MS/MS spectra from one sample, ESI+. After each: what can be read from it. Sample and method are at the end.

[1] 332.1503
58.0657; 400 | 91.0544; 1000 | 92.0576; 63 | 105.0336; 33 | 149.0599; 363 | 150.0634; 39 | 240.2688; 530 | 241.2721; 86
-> Composition C18H22NO5+; not identified further. Confidence 0.93. Elutes at 4.5 min.
Fragment ions: 91.0544 = C7H7+; 149.0599 = C9H9O2+

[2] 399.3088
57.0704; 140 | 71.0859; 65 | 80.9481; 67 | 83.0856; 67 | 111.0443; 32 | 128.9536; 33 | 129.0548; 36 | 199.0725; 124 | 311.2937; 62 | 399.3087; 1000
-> Likely formula C21H44O5 ([M+Na]+, ion C21H44NaO5+). This ion alone may not settle the call. Confidence 0.91. Elutes at 4.8 min.
Fragment ions: 57.0704 = C4H9+; 71.0859 = C5H11+; 83.0856 = C6H11+; 111.0443 = C6H7O2+; 129.0548 = C6H9O3+; 311.2937 = C20H39O2+ (CH5NaO3 lost); 399.3087 = precursor

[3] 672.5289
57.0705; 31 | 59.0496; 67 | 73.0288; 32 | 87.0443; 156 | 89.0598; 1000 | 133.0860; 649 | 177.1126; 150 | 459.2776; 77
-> Likely formula C34H70O11 ([M+NH4]+, ion C34H74NO11+). Likely class: Organooxygen compounds. Confidence 0.91. Elutes at 5.0 min.
Ranked candidates for C34H70O11 [M+NH4]+: CCCCCCCCCCCCCCOCCOCCOCCOCCOCCOCCOCCOCCOCCOCCO: 28%; CCCCCCCCCCCCC(C)OCCOCCOCCOCCOCCOCCOCCOCCOCCOCCO (in silico): 5%; something else: 67%
Fragment ions: 59.0496 = C3H7O+; 87.0443 = C4H7O2+; 89.0598 = C4H9O2+; 133.0860 = C6H13O3+; 177.1126 = C8H17O4+; 459.2776 = C20H43O11+

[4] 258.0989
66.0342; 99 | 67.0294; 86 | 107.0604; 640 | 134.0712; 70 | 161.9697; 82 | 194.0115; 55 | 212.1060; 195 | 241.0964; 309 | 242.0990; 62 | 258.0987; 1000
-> Likely formula C12H11N5O2 ([M+H]+, ion C12H12N5O2+). Likely class: Benzene and substituted derivatives. Confidence 0.95. Elutes at 6.2 min.
Ranked candidates for C12H11N5O2 [M+H]+: (4,6-dimethylpyrimidin-2-yl)-(4-nitrophenyl)diazene, Cc1cc(C)nc(N=Nc2ccc([N+](=O)[O-])cc2)n1: 30%; 4-[(4-nitrophenyl)diazenyl]benzene-1,3-diamine, Nc1ccc(N=Nc2ccc([N+](=O)[O-])cc2)c(N)c1: 7%; Cc1cc(C)nc(N=Nc2ccccc2[N+](=O)[O-])n1 (in silico): 3%; something else: 60%
Fragment ions: 66.0342 = C4H4N+; 67.0294 = C3H3N2+; 107.0604 = C6H7N2+; 134.0712 = C7H8N3+; 241.0964 = C12H11N5O+•; 258.0987 = precursor

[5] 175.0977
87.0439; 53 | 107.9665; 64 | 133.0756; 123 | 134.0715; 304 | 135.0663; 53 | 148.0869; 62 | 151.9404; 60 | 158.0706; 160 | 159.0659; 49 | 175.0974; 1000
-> Tentative composition C9H11N4+. Confidence 0.58. Elutes at 6.4 min.
Fragment ions: 133.0756 = C8H9N2+ (CH2N2 lost); 134.0715 = C7H8N3+ (C2H3N lost); 135.0663 = C6H7N4+ (C3H4 lost); 148.0869 = C8H10N3+ (HCN lost); 158.0706 = C9H8N3+ (NH3 lost); 159.0659 = C8H7N4+ (CH4 lost); 175.0974 = precursor

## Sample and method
Acquired on: Q Exactive
Method: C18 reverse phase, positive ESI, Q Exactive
Run type: blank
